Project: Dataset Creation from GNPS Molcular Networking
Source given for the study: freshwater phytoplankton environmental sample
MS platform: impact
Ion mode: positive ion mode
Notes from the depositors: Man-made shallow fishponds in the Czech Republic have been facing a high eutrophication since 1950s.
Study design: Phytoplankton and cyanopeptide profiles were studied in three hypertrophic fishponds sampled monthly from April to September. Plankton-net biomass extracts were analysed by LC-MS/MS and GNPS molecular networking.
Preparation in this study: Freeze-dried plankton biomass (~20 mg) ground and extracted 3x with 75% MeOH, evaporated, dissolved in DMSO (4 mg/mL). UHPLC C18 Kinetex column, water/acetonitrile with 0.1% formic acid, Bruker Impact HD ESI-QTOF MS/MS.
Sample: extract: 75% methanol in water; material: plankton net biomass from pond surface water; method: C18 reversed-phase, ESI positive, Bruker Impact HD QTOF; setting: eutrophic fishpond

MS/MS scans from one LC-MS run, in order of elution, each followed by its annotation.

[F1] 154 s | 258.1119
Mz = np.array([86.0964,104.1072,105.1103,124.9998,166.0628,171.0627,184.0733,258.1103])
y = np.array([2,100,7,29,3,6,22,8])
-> Losses: C3H6O2 (methyl acetate or propionic acid) to 184.0733. Diagnostic: 184.0733 phosphocholine head group, 104.1072 choline. Putatively Glycero-3-phosphocholine (C8H20NO6P, [M+H]+): C[N+](C)(C)CCOP(=O)([O-])OCC(O)CO. Class: Lipids and lipid-like molecules > Glycerophospholipids.

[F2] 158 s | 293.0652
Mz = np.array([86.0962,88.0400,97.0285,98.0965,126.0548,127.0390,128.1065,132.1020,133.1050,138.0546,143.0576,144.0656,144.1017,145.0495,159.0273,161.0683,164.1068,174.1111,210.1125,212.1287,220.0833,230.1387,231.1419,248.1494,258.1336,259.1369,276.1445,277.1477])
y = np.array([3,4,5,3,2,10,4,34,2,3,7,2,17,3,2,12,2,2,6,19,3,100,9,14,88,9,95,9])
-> No confident match or formula.

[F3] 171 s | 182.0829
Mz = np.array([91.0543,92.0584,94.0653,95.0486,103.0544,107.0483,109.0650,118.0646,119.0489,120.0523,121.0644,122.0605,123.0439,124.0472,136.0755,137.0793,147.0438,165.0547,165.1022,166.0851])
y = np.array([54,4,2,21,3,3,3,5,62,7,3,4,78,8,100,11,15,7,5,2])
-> The precursor loses CH2O2 (formic acid (or H2O + CO)) to 136.0755. Characteristic ions: 136.0755 tyrosine immonium, 91.0543 benzyl/tropylium. Tyrosine, C9H11NO3, [M+H]+, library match (level 2). SMILES NC(Cc1ccc(O)cc1)C(=O)O. Class: Organic acids and derivatives > Carboxylic acids and derivatives.

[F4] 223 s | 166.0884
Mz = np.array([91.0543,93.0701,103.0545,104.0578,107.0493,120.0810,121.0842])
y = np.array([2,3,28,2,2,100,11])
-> Assigned ions: 120.0810 C8H10N+, 103.0545 C8H7+. Best structure, with high confidence: Phenylalanine, NC(Cc1ccccc1)C(=O)O (C9H11NO2, [M+H]+). Likely class: Carboxylic acids and derivatives. (p = 0.95).
Candidates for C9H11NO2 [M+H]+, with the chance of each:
- Phenylalanine, NC(Cc1ccccc1)C(=O)O: 0.95
- something else: 0.05

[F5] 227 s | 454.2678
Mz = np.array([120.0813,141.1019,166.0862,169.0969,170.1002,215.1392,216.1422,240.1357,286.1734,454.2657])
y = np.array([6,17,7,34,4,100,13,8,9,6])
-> Unknown.

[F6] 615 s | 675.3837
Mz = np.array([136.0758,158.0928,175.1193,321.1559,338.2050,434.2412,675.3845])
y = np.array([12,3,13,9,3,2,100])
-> No annotation.

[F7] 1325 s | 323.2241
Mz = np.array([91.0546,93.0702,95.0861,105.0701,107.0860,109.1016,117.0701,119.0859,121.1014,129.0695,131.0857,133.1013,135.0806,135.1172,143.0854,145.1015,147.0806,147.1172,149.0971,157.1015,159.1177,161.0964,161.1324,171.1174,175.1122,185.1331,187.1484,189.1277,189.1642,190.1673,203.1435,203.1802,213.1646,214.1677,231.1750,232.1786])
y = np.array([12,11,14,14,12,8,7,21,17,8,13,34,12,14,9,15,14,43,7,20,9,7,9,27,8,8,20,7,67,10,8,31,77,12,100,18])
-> Peaks explained: 231.1750 C16H23O+, 213.1646 C16H21+, 189.1642 C14H21+. The ion is C19H31O4+. (p = 1.00)

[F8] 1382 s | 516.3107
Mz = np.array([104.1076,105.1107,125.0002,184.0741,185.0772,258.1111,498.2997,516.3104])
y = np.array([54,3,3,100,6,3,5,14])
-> Fragment formulas: 184.0741 C5H15NO4P+, 104.1076 C5H14NO+. LPC 18:4, C26H46NO7P, [M+H]+; lysophosphatidylcholine by its class-specific fragments. Double-bond position and branching are not determined.

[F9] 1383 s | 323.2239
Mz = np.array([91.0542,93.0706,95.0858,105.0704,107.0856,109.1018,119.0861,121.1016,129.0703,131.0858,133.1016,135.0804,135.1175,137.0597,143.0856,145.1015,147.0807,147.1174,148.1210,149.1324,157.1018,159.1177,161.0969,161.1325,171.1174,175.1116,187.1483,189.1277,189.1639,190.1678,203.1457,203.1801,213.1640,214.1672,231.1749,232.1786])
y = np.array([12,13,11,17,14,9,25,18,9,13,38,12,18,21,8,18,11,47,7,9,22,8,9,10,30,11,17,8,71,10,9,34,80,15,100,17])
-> Assigned ions: 231.1749 C16H23O+, 213.1640 C16H21+, 203.1801 C15H23+, 189.1639 C14H21+, 147.1174 C11H15+, 133.1016 C10H13+. The ion is C19H31O4+. (p = 1.00)

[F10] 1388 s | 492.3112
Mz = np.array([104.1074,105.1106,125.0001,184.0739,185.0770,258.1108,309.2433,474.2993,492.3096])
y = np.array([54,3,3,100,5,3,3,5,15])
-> Peaks explained: 474.2993 C24H45NO6P+, 184.0739 C5H15NO4P+, 104.1074 C5H14NO+. lysophosphatidylcholine; LPC 16:2; C24H46NO7P; [M+H]+.

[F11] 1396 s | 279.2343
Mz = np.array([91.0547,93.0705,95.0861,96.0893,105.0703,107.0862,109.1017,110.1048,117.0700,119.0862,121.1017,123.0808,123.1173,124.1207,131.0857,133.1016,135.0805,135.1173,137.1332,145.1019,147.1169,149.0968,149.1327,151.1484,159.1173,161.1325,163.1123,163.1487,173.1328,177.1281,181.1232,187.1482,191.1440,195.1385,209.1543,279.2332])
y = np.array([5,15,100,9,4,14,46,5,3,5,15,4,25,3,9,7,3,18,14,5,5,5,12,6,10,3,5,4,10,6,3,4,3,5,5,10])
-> Assigned ions: 109.1017 C8H13+, 95.0861 C7H11+. Level 3: C18H30O2 | [M+H]+ | FA 18:3 or isomer. The chain is known only by its carbons and double bonds. Class: fatty acid.

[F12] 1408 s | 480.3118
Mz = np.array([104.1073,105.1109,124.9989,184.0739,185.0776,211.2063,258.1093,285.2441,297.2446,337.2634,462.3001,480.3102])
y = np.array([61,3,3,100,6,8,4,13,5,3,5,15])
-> Peaks explained: 285.2441 C17H33O3+, 211.2063 C14H27O+, 184.0739 C5H15NO4P+, 104.1073 C5H14NO+. Lipid: LPC 15:1 (C23H46NO7P, [M+H]+).

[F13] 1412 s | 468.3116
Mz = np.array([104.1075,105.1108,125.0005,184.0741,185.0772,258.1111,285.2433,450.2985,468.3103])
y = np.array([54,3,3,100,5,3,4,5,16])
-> Peaks explained: 184.0741 C5H15NO4P+, 104.1075 C5H14NO+. Level 3: LPC 14:0 | C22H46NO7P | [M+H]+. The spectrum gives chain length, not branching or attachment site.

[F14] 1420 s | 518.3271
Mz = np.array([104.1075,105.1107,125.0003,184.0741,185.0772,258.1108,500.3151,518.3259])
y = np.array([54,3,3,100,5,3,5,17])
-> Peaks explained: 500.3151 C26H47NO6P+, 184.0741 C5H15NO4P+, 104.1075 C5H14NO+. [M+H]+ of LPC 18:3, C26H48NO7P (rule-based lipid annotation).

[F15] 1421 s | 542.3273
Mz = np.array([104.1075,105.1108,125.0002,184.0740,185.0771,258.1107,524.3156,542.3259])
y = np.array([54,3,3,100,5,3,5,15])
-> Main product ions: 524.3156 C28H47NO6P+, 184.0740 C5H15NO4P+, 104.1075 C5H14NO+. Lipid: LPC 20:5 (C28H48NO7P, [M+H]+). The chain is known only by its carbons and double bonds.

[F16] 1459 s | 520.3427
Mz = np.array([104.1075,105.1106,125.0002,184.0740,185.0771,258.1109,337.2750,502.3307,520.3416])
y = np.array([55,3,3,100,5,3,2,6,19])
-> Fragments: 502.3307 C26H49NO6P+, 184.0740 C5H15NO4P+, 104.1075 C5H14NO+. Level 3: LPC 18:2 | C26H50NO7P | [M+H]+.

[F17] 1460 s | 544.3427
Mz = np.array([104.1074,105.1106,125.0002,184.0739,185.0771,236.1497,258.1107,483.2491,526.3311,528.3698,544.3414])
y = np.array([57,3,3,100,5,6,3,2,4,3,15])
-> Fragment formulas: 526.3311 C28H49NO6P+, 184.0739 C5H15NO4P+, 104.1074 C5H14NO+. [M+H]+ of LPC 20:4, C28H50NO7P (rule-based lipid annotation).

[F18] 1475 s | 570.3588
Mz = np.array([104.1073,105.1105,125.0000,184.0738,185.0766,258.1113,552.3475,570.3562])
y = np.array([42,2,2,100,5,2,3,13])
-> Fragment formulas: 184.0738 C5H15NO4P+, 104.1073 C5H14NO+. LPC 22:5, C30H52NO7P, [M+H]+; lysophosphatidylcholine by its class-specific fragments.
